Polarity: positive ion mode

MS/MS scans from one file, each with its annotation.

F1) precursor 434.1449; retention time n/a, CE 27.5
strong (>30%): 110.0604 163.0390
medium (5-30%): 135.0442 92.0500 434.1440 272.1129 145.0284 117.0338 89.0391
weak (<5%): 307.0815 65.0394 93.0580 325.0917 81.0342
Best ion formula, uncertain: C21H24NO9+. Estimated probability 0.75.
Peak formulas, by exact mass: 89.0391 = C7H5+; 92.0500 = C6H6N+; 110.0604 = C6H8NO+; 117.0338 = C8H5O+; 135.0442 = C8H7O2+; 145.0284 = C9H5O2+; 163.0390 = C9H7O3+; 272.1129 = C12H18NO6+ (loss of C9H6O3); 434.1440 = C21H24NO9+ precursor

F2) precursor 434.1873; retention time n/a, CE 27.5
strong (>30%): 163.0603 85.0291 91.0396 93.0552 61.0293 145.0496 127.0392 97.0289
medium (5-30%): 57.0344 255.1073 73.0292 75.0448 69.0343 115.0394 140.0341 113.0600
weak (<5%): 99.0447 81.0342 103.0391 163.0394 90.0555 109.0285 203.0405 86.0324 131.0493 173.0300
Ion C15H32NO13+, likely [M+NH4]+ of C15H28O13; structure open. Likely class: Glycerolipids. Estimated probability 0.98.
Chance of each structure for C15H28O13 [M+NH4]+: 9% OCC(O)COC1OC(COC2OC(CO)C(O)C(O)C2O)C(O)C(O)C1O; 5% OCC1OC(OCC(O)COC2OC(CO)C(O)C(O)C2O)C(O)C(O)C1O; 4% 2-(D-glucopyranosyloxy)-3-hydroxypropyl D-galactopyranoside, OCC(COC1OC(CO)C(O)C(O)C1O)OC1OC(CO)C(O)C(O)C1O; 82% not listed
Peak formulas, by exact mass: 57.0344 = C3H5O+; 61.0293 = C2H5O2+; 69.0343 = C4H5O+; 73.0292 = C3H5O2+; 75.0448 = C3H7O2+; 85.0291 = C4H5O2+; 91.0396 = C3H7O3+; 93.0552 = C3H9O3+; 97.0289 = C5H5O2+; 99.0447 = C5H7O2+; 113.0600 = C6H9O2+; 115.0394 = C5H7O3+; 127.0392 = C6H7O3+; 145.0496 = C6H9O4+; 163.0603 = C6H11O5+; 255.1073 = C9H19O8+ (loss of C6H13NO5)

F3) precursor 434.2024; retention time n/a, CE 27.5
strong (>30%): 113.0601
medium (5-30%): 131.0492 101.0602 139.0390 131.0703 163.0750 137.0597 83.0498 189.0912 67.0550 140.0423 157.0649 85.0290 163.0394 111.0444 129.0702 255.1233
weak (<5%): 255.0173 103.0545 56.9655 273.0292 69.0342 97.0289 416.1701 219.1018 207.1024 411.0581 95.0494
Ion C19H32NO10+, likely [M+NH4]+ of C19H28O10; structure open. Estimated probability 0.95.
Peak formulas, by exact mass: 67.0550 = C5H7+; 83.0498 = C5H7O+; 85.0290 = C4H5O2+; 101.0602 = C5H9O2+; 103.0545 = C8H7+; 111.0444 = C6H7O2+; 113.0601 = C6H9O2+; 129.0702 = C10H9+; 131.0492 = C9H7O+; 131.0703 = C6H11O3+; 137.0597 = C8H9O2+; 139.0390 = C7H7O3+; 157.0649 = C11H9O+; 163.0394 = C9H7O3+; 163.0750 = C10H11O2+; 189.0912 = C12H13O2+; 255.1233 = C13H19O5+ (loss of C6H13NO5)

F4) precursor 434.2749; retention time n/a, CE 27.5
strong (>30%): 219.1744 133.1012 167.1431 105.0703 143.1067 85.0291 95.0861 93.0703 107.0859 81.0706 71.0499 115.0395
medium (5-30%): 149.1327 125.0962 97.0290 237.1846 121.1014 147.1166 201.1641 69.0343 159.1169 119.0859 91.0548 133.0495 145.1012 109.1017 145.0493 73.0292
Ion C21H40NO8+, likely [M+NH4]+ of C21H36O8; structure open. Estimated probability 0.98.
Peak formulas, by exact mass: 69.0343 = C4H5O+; 71.0499 = C4H7O+; 73.0292 = C3H5O2+; 81.0706 = C6H9+; 85.0291 = C4H5O2+; 91.0548 = C7H7+; 93.0703 = C7H9+; 95.0861 = C7H11+; 97.0290 = C5H5O2+; 105.0703 = C8H9+; 107.0859 = C8H11+; 109.1017 = C8H13+; 115.0395 = C5H7O3+; 119.0859 = C9H11+; 121.1014 = C9H13+; 125.0962 = C8H13O+; 133.0495 = C5H9O4+; 133.1012 = C10H13+; 143.1067 = C8H15O2+; 145.0493 = C6H9O4+; 145.1012 = C11H13+; 147.1166 = C11H15+; 149.1327 = C11H17+; 159.1169 = C12H15+; 167.1431 = C11H19O+; 201.1641 = C15H21+; 219.1744 = C15H23O+; 237.1846 = C15H25O2+ (loss of C6H15NO6)

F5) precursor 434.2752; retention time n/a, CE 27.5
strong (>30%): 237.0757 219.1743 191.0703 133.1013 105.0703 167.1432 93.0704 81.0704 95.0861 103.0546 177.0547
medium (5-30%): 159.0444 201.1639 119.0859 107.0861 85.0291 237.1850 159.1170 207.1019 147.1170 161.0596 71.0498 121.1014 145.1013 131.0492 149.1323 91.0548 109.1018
Ion C21H40NO8+, likely [M+NH4]+ of C21H36O8; structure open. Estimated probability 0.93.
Peak formulas, by exact mass: 71.0498 = C4H7O+; 81.0704 = C6H9+; 85.0291 = C4H5O2+; 91.0548 = C7H7+; 93.0704 = C7H9+; 95.0861 = C7H11+; 103.0546 = C8H7+; 105.0703 = C8H9+; 107.0861 = C8H11+; 109.1018 = C8H13+; 119.0859 = C9H11+; 121.1014 = C9H13+; 131.0492 = C9H7O+; 133.1013 = C10H13+; 145.1013 = C11H13+; 147.1170 = C11H15+; 149.1323 = C11H17+; 159.0444 = C10H7O2+; 159.1170 = C12H15+; 161.0596 = C10H9O2+; 167.1432 = C11H19O+; 177.0547 = C10H9O3+; 191.0703 = C11H11O3+; 201.1639 = C15H21+; 207.1019 = C12H15O3+; 219.1743 = C15H23O+; 237.0757 = C12H13O5+ (loss of C9H27NO3); 237.1850 = C15H25O2+ (loss of C6H15NO6)

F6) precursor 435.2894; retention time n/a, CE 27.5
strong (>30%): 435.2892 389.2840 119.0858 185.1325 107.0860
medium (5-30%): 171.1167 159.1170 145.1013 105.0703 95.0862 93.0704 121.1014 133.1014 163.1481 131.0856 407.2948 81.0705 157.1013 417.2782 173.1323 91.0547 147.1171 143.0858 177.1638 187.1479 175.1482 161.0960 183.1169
Ion formula C29H39O3+; adduct and structure open. Estimated probability 0.99.
Peak formulas, by exact mass: 81.0705 = C6H9+; 91.0547 = C7H7+; 93.0704 = C7H9+; 95.0862 = C7H11+; 105.0703 = C8H9+; 107.0860 = C8H11+; 119.0858 = C9H11+; 121.1014 = C9H13+; 131.0856 = C10H11+; 133.1014 = C10H13+; 143.0858 = C11H11+; 145.1013 = C11H13+; 147.1171 = C11H15+; 157.1013 = C12H13+; 159.1170 = C12H15+; 161.0960 = C11H13O+; 163.1481 = C12H19+; 171.1167 = C13H15+; 173.1323 = C13H17+; 175.1482 = C13H19+; 177.1638 = C13H21+; 183.1169 = C14H15+; 185.1325 = C14H17+; 187.1479 = C14H19+; 389.2840 = C28H37O+ (loss of CH2O2); 407.2948 = C28H39O2+ (loss of CO); 435.2892 = C29H39O3+ precursor

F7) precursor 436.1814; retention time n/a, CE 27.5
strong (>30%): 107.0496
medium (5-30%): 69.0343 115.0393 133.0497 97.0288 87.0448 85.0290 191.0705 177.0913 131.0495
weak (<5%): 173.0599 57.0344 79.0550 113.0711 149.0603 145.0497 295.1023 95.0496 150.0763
Ion C18H30NO11+, likely [M+NH4]+ of C18H26O11; structure open. Estimated probability 0.97.
Chance of each structure for C18H26O11 [M+NH4]+: 7% OCc1ccccc1OC1OC(COC2OCC(O)(CO)C2O)C(O)C(O)C1O; 7% OCc1ccc(OC2OC(COC3OCC(O)(CO)C3O)C(O)C(O)C2O)cc1; 6% OCC1(O)COC(OCC2OC(OCc3ccc(O)cc3)C(O)C(O)C2O)C1O; 4% OCC1OC(OCc2ccc(O)cc2)C(O)C(O)C1(O)C1OCC(O)(CO)C1O; 76% not listed
Peak formulas, by exact mass: 69.0343 = C4H5O+; 85.0290 = C4H5O2+; 87.0448 = C4H7O2+; 97.0288 = C5H5O2+; 107.0496 = C7H7O+; 115.0393 = C5H7O3+; 131.0495 = C9H7O+; 133.0497 = C5H9O4+; 177.0913 = C11H13O2+; 191.0705 = C11H11O3+

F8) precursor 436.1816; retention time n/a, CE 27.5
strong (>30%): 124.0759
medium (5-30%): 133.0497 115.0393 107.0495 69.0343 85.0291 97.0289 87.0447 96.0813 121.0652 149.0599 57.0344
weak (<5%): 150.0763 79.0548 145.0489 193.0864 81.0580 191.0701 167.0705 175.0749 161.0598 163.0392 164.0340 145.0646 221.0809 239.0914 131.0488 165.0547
Ion formula C18H30NO11+; adduct and structure open. Estimated probability 1.00.
Peak formulas, by exact mass: 57.0344 = C3H5O+; 69.0343 = C4H5O+; 79.0548 = C6H7+; 85.0291 = C4H5O2+; 87.0447 = C4H7O2+; 97.0289 = C5H5O2+; 107.0495 = C7H7O+; 115.0393 = C5H7O3+; 121.0652 = C8H9O+; 133.0497 = C5H9O4+; 149.0599 = C9H9O2+; 150.0763 = C5H12NO4+

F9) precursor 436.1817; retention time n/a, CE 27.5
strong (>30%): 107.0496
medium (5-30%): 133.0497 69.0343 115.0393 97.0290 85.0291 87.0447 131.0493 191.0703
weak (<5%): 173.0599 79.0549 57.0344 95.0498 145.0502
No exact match. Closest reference: a known compound, CC(CCc1ccc(O)cc1)OC1OC(COC2OCC(O)(CO)C2O)C(O)C(O)C1O ([M+NH4]+ 478.2283), shifted by -42.0470 (-C3H6). Likely C18H26O11, observed as [M+NH4]+. Treat the relationship as a lead only.
Peak formulas, by exact mass: 57.0344 = C3H5O+; 69.0343 = C4H5O+; 85.0291 = C4H5O2+; 87.0447 = C4H7O2+; 97.0290 = C5H5O2+; 107.0496 = C7H7O+; 115.0393 = C5H7O3+; 131.0493 = C9H7O+; 133.0497 = C5H9O4+; 145.0502 = C6H9O4+; 173.0599 = C11H9O2+; 191.0703 = C11H11O3+

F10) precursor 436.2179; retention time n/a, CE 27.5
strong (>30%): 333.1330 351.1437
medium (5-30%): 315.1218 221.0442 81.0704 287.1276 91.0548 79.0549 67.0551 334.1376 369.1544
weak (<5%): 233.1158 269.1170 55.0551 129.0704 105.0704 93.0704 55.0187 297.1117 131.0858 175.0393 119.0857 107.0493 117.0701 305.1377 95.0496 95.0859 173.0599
Ion C19H34NO10+, likely [M+NH4]+ of C19H30O10; structure open. Estimated probability 0.98.
Peak formulas, by exact mass: 55.0551 = C4H7+; 67.0551 = C5H7+; 79.0549 = C6H7+; 81.0704 = C6H9+; 91.0548 = C7H7+; 105.0704 = C8H9+; 129.0704 = C10H9+; 221.0442 = C11H9O5+; 287.1276 = C17H19O4+ (loss of C2H15NO6); 333.1330 = C18H21O6+ (loss of CH13NO4); 351.1437 = C18H23O7+ (loss of CH11NO3); 369.1544 = C18H25O8+ (loss of CH9NO2)

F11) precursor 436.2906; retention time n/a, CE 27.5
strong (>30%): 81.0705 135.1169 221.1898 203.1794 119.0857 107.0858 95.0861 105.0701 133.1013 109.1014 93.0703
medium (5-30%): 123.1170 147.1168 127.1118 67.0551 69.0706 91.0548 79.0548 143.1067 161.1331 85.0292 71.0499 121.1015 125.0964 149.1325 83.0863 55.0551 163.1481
Ion C21H42NO8+, likely [M+NH4]+ of C21H38O8; structure open. Estimated probability 0.98.
Peak formulas, by exact mass: 55.0551 = C4H7+; 67.0551 = C5H7+; 69.0706 = C5H9+; 71.0499 = C4H7O+; 79.0548 = C6H7+; 81.0705 = C6H9+; 83.0863 = C6H11+; 85.0292 = C4H5O2+; 91.0548 = C7H7+; 93.0703 = C7H9+; 95.0861 = C7H11+; 105.0701 = C8H9+; 107.0858 = C8H11+; 109.1014 = C8H13+; 119.0857 = C9H11+; 121.1015 = C9H13+; 123.1170 = C9H15+; 125.0964 = C8H13O+; 127.1118 = C8H15O+; 133.1013 = C10H13+; 135.1169 = C10H15+; 143.1067 = C8H15O2+; 147.1168 = C11H15+; 149.1325 = C11H17+; 161.1331 = C12H17+; 163.1481 = C12H19+; 203.1794 = C15H23+; 221.1898 = C15H25O+

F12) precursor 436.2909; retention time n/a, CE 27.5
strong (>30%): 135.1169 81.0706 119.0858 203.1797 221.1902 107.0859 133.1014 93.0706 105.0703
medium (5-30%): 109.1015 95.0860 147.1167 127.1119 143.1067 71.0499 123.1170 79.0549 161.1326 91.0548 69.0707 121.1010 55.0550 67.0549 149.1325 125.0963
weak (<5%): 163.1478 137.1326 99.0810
Ion C21H42NO8+, likely [M+NH4]+ of C21H38O8; structure open. Estimated probability 0.99.
Peak formulas, by exact mass: 55.0550 = C4H7+; 67.0549 = C5H7+; 69.0707 = C5H9+; 71.0499 = C4H7O+; 79.0549 = C6H7+; 81.0706 = C6H9+; 91.0548 = C7H7+; 93.0706 = C7H9+; 95.0860 = C7H11+; 99.0810 = C6H11O+; 105.0703 = C8H9+; 107.0859 = C8H11+; 109.1015 = C8H13+; 119.0858 = C9H11+; 121.1010 = C9H13+; 123.1170 = C9H15+; 125.0963 = C8H13O+; 127.1119 = C8H15O+; 133.1014 = C10H13+; 135.1169 = C10H15+; 137.1326 = C10H17+; 143.1067 = C8H15O2+; 147.1167 = C11H15+; 149.1325 = C11H17+; 161.1326 = C12H17+; 163.1478 = C12H19+; 203.1797 = C15H23+; 221.1902 = C15H25O+

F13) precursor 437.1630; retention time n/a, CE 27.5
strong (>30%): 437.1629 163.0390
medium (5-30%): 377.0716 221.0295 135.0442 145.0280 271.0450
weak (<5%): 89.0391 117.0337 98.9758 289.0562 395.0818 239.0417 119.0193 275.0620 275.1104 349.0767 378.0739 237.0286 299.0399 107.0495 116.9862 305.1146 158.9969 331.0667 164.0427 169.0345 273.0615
Unassigned.

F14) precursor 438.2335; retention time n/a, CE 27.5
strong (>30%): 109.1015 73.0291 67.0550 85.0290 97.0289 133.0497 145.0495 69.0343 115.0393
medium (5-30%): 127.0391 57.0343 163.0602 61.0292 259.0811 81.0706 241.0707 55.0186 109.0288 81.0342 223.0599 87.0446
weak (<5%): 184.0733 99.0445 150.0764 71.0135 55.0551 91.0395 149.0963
Ion C19H36NO10+, likely [M+NH4]+ of C19H32O10; structure open. Likely class: Fatty Acyls. Estimated probability 0.99.
Chance of each structure for C19H32O10 [M+NH4]+: 13% C=CC(CCC=CC)OC1OC(COC2OCC(O)C(O)C2O)C(O)C(O)C1O (in silico); 87% not listed
Peak formulas, by exact mass: 55.0186 = C3H3O+; 57.0343 = C3H5O+; 61.0292 = C2H5O2+; 67.0550 = C5H7+; 69.0343 = C4H5O+; 71.0135 = C3H3O2+; 73.0291 = C3H5O2+; 81.0342 = C5H5O+; 81.0706 = C6H9+; 85.0290 = C4H5O2+; 87.0446 = C4H7O2+; 97.0289 = C5H5O2+; 99.0445 = C5H7O2+; 109.0288 = C6H5O2+; 109.1015 = C8H13+; 115.0393 = C5H7O3+; 127.0391 = C6H7O3+; 133.0497 = C5H9O4+; 145.0495 = C6H9O4+; 150.0764 = C5H12NO4+; 163.0602 = C6H11O5+; 223.0599 = C11H11O5+

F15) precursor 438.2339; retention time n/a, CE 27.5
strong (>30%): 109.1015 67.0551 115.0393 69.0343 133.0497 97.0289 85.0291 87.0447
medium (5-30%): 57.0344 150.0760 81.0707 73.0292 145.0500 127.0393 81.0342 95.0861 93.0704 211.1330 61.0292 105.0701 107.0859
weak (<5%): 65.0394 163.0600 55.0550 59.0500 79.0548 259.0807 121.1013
Ion C19H36NO10+, likely [M+NH4]+ of C19H32O10; structure open. Likely class: Fatty Acyls. Estimated probability 0.97.
Chance of each structure for C19H32O10 [M+NH4]+: 13% C=CC(CCC=CC)OC1OC(COC2OCC(O)C(O)C2O)C(O)C(O)C1O (in silico); 87% not listed
Peak formulas, by exact mass: 55.0550 = C4H7+; 57.0344 = C3H5O+; 59.0500 = C3H7O+; 61.0292 = C2H5O2+; 65.0394 = C5H5+; 67.0551 = C5H7+; 69.0343 = C4H5O+; 73.0292 = C3H5O2+; 79.0548 = C6H7+; 81.0342 = C5H5O+; 81.0707 = C6H9+; 85.0291 = C4H5O2+; 87.0447 = C4H7O2+; 93.0704 = C7H9+; 95.0861 = C7H11+; 97.0289 = C5H5O2+; 105.0701 = C8H9+; 107.0859 = C8H11+; 109.1015 = C8H13+; 115.0393 = C5H7O3+; 127.0393 = C6H7O3+; 133.0497 = C5H9O4+; 145.0500 = C6H9O4+; 150.0760 = C5H12NO4+; 163.0600 = C6H11O5+; 211.1330 = C12H19O3+

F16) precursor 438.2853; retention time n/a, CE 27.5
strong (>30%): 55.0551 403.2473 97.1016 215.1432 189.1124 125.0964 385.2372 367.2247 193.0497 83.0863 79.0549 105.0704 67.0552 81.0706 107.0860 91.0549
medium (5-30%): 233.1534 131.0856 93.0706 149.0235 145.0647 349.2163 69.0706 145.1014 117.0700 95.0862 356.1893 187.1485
Ion C24H40NO6+, likely [M+NH4]+ of C24H36O6; structure open. Estimated probability 0.90.
Peak formulas, by exact mass: 55.0551 = C4H7+; 67.0552 = C5H7+; 69.0706 = C5H9+; 79.0549 = C6H7+; 81.0706 = C6H9+; 83.0863 = C6H11+; 91.0549 = C7H7+; 93.0706 = C7H9+; 95.0862 = C7H11+; 97.1016 = C7H13+; 105.0704 = C8H9+; 107.0860 = C8H11+; 117.0700 = C9H9+; 125.0964 = C8H13O+; 131.0856 = C10H11+; 145.0647 = C10H9O+; 145.1014 = C11H13+; 149.0235 = C8H5O3+; 187.1485 = C14H19+; 189.1124 = C9H17O4+; 193.0497 = C10H9O4+; 215.1432 = C15H19O+; 233.1534 = C15H21O2+; 349.2163 = C24H29O2+ (loss of H11NO4); 385.2372 = C24H33O4+ (loss of 2 H2O + NH3)

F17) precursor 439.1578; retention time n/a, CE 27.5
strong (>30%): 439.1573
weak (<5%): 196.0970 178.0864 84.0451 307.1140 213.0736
Not annotated.

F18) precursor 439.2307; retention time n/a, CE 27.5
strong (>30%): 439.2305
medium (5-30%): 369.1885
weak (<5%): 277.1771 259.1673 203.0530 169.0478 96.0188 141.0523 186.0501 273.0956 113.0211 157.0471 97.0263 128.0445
Ion C21H36NaO8+, likely [M+Na]+ of C21H36O8; structure open. Estimated probability 0.93.
Peak formulas, by exact mass: 97.0263 = C3H6NaO2+; 113.0211 = C3H6NaO3+; 141.0523 = C5H10NaO3+; 157.0471 = C5H10NaO4+; 169.0478 = C6H10NaO4+; 203.0530 = C6H12NaO6+; 259.1673 = C15H24NaO2+ (loss of C6H12O6); 273.0956 = C10H18NaO7+ (loss of C11H18O); 277.1771 = C15H26NaO3+ (loss of C6H10O5); 369.1885 = C17H30NaO7+ (loss of C4H6O); 439.2305 = C21H36NaO8+ precursor

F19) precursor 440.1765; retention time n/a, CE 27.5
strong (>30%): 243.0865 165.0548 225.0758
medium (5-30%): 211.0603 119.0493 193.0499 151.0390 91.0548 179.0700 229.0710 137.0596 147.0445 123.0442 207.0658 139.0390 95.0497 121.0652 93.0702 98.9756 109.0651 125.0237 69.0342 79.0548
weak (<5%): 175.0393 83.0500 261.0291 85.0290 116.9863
Ion C17H30NO12+, likely [M+NH4]+ of C17H26O12; structure open. Likely class: Prenol lipids. Estimated probability 0.99.
Chance of each structure for C17H26O12 [M+NH4]+: 6% lamalbid, COC(=O)C1=COC(OC2OC(CO)C(O)C(O)C2O)C2C1C(O)C(O)C2(C)O; 3% COC(=O)C1=COC(OC2OC(CO)C(O)C(O)C2O)C2C(CO)CC(O)C12O; 3% COC(=O)C1=COC(OC2OC(CO)C(O)C(O)C2O)C2C(C)C(O)C(O)C12O; 88% not listed
Peak formulas, by exact mass: 69.0342 = C4H5O+; 79.0548 = C6H7+; 83.0500 = C5H7O+; 85.0290 = C4H5O2+; 91.0548 = C7H7+; 93.0702 = C7H9+; 95.0497 = C6H7O+; 109.0651 = C7H9O+; 119.0493 = C8H7O+; 121.0652 = C8H9O+; 123.0442 = C7H7O2+; 125.0237 = C6H5O3+; 137.0596 = C8H9O2+; 139.0390 = C7H7O3+; 147.0445 = C9H7O2+; 151.0390 = C8H7O3+; 165.0548 = C9H9O3+; 175.0393 = C10H7O3+; 179.0700 = C10H11O3+; 193.0499 = C10H9O4+; 207.0658 = C11H11O4+; 211.0603 = C10H11O5+; 225.0758 = C11H13O5+; 229.0710 = C10H13O6+; 243.0865 = C11H15O6+ (loss of C6H15NO6)

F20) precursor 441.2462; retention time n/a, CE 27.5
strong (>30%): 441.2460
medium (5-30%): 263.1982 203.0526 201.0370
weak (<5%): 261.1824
Ion C21H38NaO8+, likely [M+Na]+ of C21H38O8; structure open. Estimated probability 0.99.
Peak formulas, by exact mass: 201.0370 = C6H10NaO6+; 203.0526 = C6H12NaO6+; 261.1824 = C15H26NaO2+ (loss of C6H12O6); 263.1982 = C15H28NaO2+ (loss of C6H10O6); 441.2460 = C21H38NaO8+ precursor
